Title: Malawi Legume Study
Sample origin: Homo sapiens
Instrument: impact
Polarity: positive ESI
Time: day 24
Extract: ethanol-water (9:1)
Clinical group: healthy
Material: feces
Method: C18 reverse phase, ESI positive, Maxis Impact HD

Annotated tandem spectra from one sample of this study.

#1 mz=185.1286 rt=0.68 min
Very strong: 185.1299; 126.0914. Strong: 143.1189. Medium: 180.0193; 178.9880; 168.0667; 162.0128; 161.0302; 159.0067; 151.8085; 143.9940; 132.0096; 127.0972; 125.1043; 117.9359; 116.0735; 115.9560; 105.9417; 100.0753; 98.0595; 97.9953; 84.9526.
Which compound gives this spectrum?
C9H17N2O2+; most likely C9H16N2O2 as [M+H]+. No structure assigned. Confidence 0.95.
Peak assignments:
- m/z 98.0595 C5H8NO+
- m/z 100.0753 C5H10NO+
- m/z 126.0914 C7H12NO+
- m/z 143.1189 C7H15N2O+
- m/z 185.1299 C9H17N2O2+ (precursor)
Ranked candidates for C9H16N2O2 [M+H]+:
- N-[3-(2-oxopyrrolidin-1-yl)propyl]acetamide, CC(=O)NCCCN1CCCC1=O 0.39
- not listed 0.61

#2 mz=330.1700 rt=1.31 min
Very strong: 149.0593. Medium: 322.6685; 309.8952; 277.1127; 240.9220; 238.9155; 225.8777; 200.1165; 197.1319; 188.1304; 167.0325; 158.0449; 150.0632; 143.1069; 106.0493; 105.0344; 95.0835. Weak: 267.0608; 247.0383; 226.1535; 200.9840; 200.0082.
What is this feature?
The ion is C19H24NO4+. Confidence 0.96.
Peak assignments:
- m/z 105.0344 C7H5O+
- m/z 106.0493 C3H8NO3+
- m/z 143.1069 C8H15O2+
- m/z 149.0593 C9H9O2+
- m/z 158.0449 C6H8NO4+
- m/z 197.1319 C15H17+

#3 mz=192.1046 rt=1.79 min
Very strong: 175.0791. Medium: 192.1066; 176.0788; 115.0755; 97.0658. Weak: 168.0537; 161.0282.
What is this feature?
The ion is C8H18NO2S+. Confidence 0.99.
Peak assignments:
- m/z 97.0658 C6H9O+
- m/z 115.0755 C6H11O2+
- m/z 175.0791 C8H15O2S+
- m/z 192.1066 C8H18NO2S+ (precursor)

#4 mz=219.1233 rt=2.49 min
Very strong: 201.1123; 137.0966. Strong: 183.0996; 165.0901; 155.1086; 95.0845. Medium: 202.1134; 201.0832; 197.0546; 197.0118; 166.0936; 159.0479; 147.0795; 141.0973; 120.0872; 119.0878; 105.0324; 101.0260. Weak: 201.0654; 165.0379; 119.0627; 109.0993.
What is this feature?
C10H19O5+; most likely C10H18O5 as [M+H]+. No structure assigned. Confidence 0.91.
Peak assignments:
- m/z 95.0845 C7H11+
- m/z 105.0324 C7H5O+
- m/z 137.0966 C9H13O+
- m/z 147.0795 C10H11O+
- m/z 165.0901 C10H13O2+
- m/z 201.1123 C10H17O4+

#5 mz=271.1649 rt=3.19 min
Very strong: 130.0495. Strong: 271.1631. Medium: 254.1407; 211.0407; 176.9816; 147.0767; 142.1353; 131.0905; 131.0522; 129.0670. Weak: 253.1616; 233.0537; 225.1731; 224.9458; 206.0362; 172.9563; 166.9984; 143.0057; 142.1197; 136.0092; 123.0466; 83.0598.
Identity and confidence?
C13H23N2O4+; most likely C13H22N2O4 as [M+H]+. No structure assigned. Class: Carboxylic acids and derivatives. Confidence 0.91.
Peak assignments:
- m/z 83.0598 C4H7N2+
- m/z 129.0670 C5H9N2O2+
- m/z 130.0495 C5H8NO3+
- m/z 147.0767 C5H11N2O3+
- m/z 254.1407 C13H20NO4+
- m/z 271.1631 C13H23N2O4+ (precursor)

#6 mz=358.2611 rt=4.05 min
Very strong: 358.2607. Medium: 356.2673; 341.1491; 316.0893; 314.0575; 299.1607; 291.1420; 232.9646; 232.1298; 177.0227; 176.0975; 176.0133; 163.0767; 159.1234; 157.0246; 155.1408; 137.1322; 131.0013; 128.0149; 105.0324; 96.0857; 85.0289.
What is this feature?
acylcarnitine; CAR 12:1;O; C19H35NO5; [M+H]+.
Peak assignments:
- m/z 85.0289 C4H5O2+
- m/z 105.0324 C7H5O+
- m/z 137.1322 C10H17+
- m/z 163.0767 C10H11O2+
- m/z 358.2607 C19H36NO5+ (precursor)
